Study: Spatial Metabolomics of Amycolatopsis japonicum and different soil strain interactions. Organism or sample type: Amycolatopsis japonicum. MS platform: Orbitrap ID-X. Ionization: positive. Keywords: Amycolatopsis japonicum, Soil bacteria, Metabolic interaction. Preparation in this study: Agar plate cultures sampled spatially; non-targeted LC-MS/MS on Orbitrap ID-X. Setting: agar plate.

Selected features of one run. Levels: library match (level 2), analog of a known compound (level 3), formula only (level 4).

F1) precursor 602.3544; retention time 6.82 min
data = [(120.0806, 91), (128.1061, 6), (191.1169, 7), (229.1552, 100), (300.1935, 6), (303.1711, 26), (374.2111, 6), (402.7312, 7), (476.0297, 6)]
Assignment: No confident match or formula.

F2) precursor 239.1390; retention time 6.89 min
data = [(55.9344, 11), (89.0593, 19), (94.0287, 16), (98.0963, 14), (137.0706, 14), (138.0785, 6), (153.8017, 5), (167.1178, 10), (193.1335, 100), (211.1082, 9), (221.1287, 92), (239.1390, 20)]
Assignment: Composition C12H19N2O3+; not identified further.
Peak assignments: 239.1390 C12H19N2O3+ precursor; 221.1287 C12H17N2O2+ (H2O lost); 211.1082 C10H15N2O3+ (C2H4 lost); 193.1335 C11H17N2O+ (CH2O2 lost); 167.1178 C9H15N2O+ (C3H4O2 lost); 137.0706 C7H9N2O+ (C5H10O2 lost); 98.0963 C6H12N+ (C6H7NO3 lost); 94.0287 C5H4NO+ (C7H15NO2 lost)

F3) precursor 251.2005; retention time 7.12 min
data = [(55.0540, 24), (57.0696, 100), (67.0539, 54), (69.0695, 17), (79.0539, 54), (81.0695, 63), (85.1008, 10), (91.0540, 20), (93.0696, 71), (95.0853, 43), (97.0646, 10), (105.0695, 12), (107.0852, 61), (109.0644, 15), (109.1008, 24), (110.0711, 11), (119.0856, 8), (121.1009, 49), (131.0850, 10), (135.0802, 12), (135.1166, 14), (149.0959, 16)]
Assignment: Composition C16H27O2+; not identified further.
Peak assignments: 149.0959 C10H13O+ (C6H14O lost); 135.1166 C10H15+ (C6H12O2 lost); 135.0802 C9H11O+ (C7H16O lost); 131.0850 C10H11+ (C6H16O2 lost); 121.1009 C9H13+ (C7H14O2 lost); 119.0856 C9H11+ (C7H16O2 lost); 109.1008 C8H13+ (C8H14O2 lost); 109.0644 C7H9O+ (C9H18O lost); 107.0852 C8H11+ (C8H16O2 lost); 105.0695 C8H9+ (C8H18O2 lost); 97.0646 C6H9O+ (C10H18O lost); 95.0853 C7H11+ (C9H16O2 lost); 93.0696 C7H9+ (C9H18O2 lost); 91.0540 C7H7+ (C9H20O2 lost); 85.1008 C6H13+ (C10H14O2 lost); 81.0695 C6H9+ (C10H18O2 lost); 79.0539 C6H7+ (C10H20O2 lost); 69.0695 C5H9+ (C11H18O2 lost); 67.0539 C5H7+ (C11H20O2 lost); 57.0696 C4H9+ (C12H18O2 lost); 55.0540 C4H7+ (C12H20O2 lost)

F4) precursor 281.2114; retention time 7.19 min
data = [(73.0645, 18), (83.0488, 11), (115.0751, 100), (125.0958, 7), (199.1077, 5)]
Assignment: Composition C17H29O3+; not identified further. Another ion of the same compound would help confirm this.
Peak assignments: 125.0958 C8H13O+ (C9H16O2 lost); 115.0751 C6H11O2+ (C11H18O lost); 83.0488 C5H7O+ (C12H22O2 lost); 73.0645 C4H9O+

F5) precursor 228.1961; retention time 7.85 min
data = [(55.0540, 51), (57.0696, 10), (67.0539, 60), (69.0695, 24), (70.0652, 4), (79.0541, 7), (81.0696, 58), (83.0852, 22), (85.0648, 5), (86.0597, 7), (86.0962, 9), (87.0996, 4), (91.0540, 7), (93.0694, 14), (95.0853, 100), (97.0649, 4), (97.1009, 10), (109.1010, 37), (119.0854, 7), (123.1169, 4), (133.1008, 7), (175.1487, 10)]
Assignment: Composition C13H26NO2+; not identified further.
Peak assignments: 175.1487 C13H19+ (2 H2O + NH3 lost); 133.1008 C10H13+ (C3H13NO2 lost); 123.1169 C9H15+ (C4H11NO2 lost); 119.0854 C9H11+ (C4H15NO2 lost); 109.1010 C8H13+ (C5H13NO2 lost); 97.1009 C7H13+ (C6H13NO2 lost); 97.0649 C6H9O+ (C7H17NO lost); 95.0853 C7H11+ (C6H15NO2 lost); 93.0694 C7H9+ (C6H17NO2 lost); 91.0540 C7H7+ (C6H19NO2 lost); 86.0962 C5H12N+ (C8H14O2 lost); 86.0597 C4H8NO+ (C9H18O lost); 85.0648 C5H9O+ (C8H17NO lost); 83.0852 C6H11+ (C7H15NO2 lost); 81.0696 C6H9+ (C7H17NO2 lost); 79.0541 C6H7+ (C7H19NO2 lost); 70.0652 C4H8N+ (C9H18O2 lost); 69.0695 C5H9+ (C8H17NO2 lost); 67.0539 C5H7+ (C8H19NO2 lost); 57.0696 C4H9+ (C9H17NO2 lost); 55.0540 C4H7+ (C9H19NO2 lost)

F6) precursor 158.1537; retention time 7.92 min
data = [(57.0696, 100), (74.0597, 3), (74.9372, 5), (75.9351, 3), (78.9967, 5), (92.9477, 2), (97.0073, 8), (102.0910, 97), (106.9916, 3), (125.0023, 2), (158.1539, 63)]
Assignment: Ion C9H20NO+, likely [M+H]+ of C9H19NO; structure open.
Peak assignments: 158.1539 C9H20NO+ precursor; 102.0910 C5H12NO+ (C4H8 lost); 57.0696 C4H9+ (C5H11NO lost)

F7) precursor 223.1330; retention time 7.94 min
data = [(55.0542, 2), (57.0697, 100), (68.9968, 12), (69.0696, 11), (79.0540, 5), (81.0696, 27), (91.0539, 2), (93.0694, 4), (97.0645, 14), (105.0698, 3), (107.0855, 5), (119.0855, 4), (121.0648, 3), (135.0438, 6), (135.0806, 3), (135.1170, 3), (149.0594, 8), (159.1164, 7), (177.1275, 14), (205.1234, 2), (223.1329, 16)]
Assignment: Composition C13H19O3+; not identified further.
Peak assignments: 223.1329 C13H19O3+ precursor; 177.1275 C12H17O+ (CH2O2 lost); 159.1164 C12H15+ (CH2O2 + H2O lost); 149.0594 C9H9O2+ (C4H10O lost); 135.0438 C8H7O2+ (C5H12O lost); 119.0855 C9H11+ (C4H8O3 lost); 107.0855 C8H11+ (C5H8O3 lost); 97.0645 C6H9O+ (C7H10O2 lost); 81.0696 C6H9+ (C7H10O3 lost); 79.0540 C6H7+ (C7H12O3 lost); 69.0696 C5H9+ (C8H10O3 lost); 68.9968 C3HO2+ (C10H18O lost); 57.0697 C4H9+ (C9H10O3 lost)

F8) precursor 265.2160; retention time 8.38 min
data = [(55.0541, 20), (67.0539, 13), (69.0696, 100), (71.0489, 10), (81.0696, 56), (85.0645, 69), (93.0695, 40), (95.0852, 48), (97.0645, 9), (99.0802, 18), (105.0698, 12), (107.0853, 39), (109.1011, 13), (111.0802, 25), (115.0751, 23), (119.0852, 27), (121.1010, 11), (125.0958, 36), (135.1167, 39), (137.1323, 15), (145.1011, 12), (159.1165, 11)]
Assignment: Composition C17H29O2+; not identified further.
Peak assignments: 145.1011 C11H13+ (C6H16O2 lost); 137.1323 C10H17+ (C7H12O2 lost); 135.1167 C10H15+ (C7H14O2 lost); 125.0958 C8H13O+ (C9H16O lost); 121.1010 C9H13+ (C8H16O2 lost); 119.0852 C9H11+ (C8H18O2 lost); 115.0751 C6H11O2+ (C11H18 lost); 111.0802 C7H11O+ (C10H18O lost); 109.1011 C8H13+ (C9H16O2 lost); 107.0853 C8H11+ (C9H18O2 lost); 105.0698 C8H9+ (C9H20O2 lost); 99.0802 C6H11O+ (C11H18O lost); 97.0645 C6H9O+ (C11H20O lost); 95.0852 C7H11+ (C10H18O2 lost); 93.0695 C7H9+ (C10H20O2 lost); 85.0645 C5H9O+ (C12H20O lost); 81.0696 C6H9+ (C11H20O2 lost); 71.0489 C4H7O+ (C13H22O lost); 69.0696 C5H9+ (C12H20O2 lost); 67.0539 C5H7+ (C12H22O2 lost); 55.0541 C4H7+

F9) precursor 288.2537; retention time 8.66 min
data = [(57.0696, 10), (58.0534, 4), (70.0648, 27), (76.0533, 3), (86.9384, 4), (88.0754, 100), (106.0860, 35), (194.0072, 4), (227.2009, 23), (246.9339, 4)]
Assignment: Neutral formula C16H33NO3 ([M+H]+); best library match Lauryl diethanolamide, SMILES CCCCCCCCCCCC(=O)N(CCO)CCO. Chain isomers are possible.
Peak assignments: 227.2009 C14H27O2+ (C2H7NO lost); 106.0860 C4H12NO2+ (C12H22O lost); 88.0754 C4H10NO+; 70.0648 C4H8N+; 57.0696 C4H9+

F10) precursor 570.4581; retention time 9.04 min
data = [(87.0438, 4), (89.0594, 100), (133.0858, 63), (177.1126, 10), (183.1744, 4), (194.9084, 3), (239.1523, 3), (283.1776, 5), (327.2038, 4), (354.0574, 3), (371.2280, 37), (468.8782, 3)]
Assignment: Ion C29H64NO9+, likely [M+NH4]+ of C29H60O9; structure open.
Peak assignments: 371.2280 C16H35O9+ (C13H29N lost); 177.1126 C8H17O4+; 133.0858 C6H13O3+; 89.0594 C4H9O2+
Structure candidates for C29H60O9 [M+NH4]+, most likely first: CCCCCCCCCCCC(C)OCCOCCOCCOCCOCCOCCOCCOCCO: 26%; CCCCCCCCCCCCCOCCOCCOCCOCCOCCOCCOCCOCCO: 14%; CCCCCCCCCCC(CC)OCCOCCOCCOCCOCCOCCOCCOCCO (in silico): 4%; CCCCCCC(CCCCCC)OCCOCCOCCOCCOCCOCCOCCOCCO (in silico): 3%; other: 53%

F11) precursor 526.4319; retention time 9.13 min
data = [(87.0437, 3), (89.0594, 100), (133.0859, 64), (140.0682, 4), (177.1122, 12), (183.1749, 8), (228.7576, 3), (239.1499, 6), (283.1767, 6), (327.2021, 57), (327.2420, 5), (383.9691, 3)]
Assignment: Ion C27H60NO8+, likely [M+NH4]+ of C27H56O8; structure open.
Peak assignments: 183.1749 C12H23O+
Structure candidates for C27H56O8 [M+NH4]+, most likely first: CCCCCCCCCCCCCOCCOCCOCCOCCOCCOCCOCCO: 19%; CCCCCCCCCCCC(C)OCCOCCOCCOCCOCCOCCOCCO (in silico): 10%; other: 71%

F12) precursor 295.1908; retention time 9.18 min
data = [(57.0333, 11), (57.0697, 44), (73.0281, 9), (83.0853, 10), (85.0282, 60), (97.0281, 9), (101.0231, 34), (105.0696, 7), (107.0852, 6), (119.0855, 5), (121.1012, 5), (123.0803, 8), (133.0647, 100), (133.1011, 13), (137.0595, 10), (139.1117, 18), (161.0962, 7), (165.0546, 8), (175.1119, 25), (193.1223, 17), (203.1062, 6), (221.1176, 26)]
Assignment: Composition C17H27O4+; not identified further.
Peak assignments: 221.1176 C13H17O3+ (C4H10O lost); 193.1223 C12H17O2+ (C5H10O2 lost); 175.1119 C12H15O+ (C5H12O3 lost); 165.0546 C9H9O3+ (C8H18O lost); 161.0962 C11H13O+ (C6H14O3 lost); 139.1117 C9H15O+ (C8H12O3 lost); 137.0595 C8H9O2+ (C9H18O2 lost); 133.1011 C10H13+ (C7H14O4 lost); 133.0647 C9H9O+ (C8H18O3 lost); 123.0803 C8H11O+ (C9H16O3 lost); 121.1012 C9H13+ (C8H14O4 lost); 119.0855 C9H11+ (C8H16O4 lost); 107.0852 C8H11+ (C9H16O4 lost); 105.0696 C8H9+ (C9H18O4 lost); 101.0231 C4H5O3+ (C13H22O lost); 97.0281 C5H5O2+ (C12H22O2 lost); 85.0282 C4H5O2+; 83.0853 C6H11+; 73.0281 C3H5O2+; 57.0697 C4H9+; 57.0333 C3H5O+
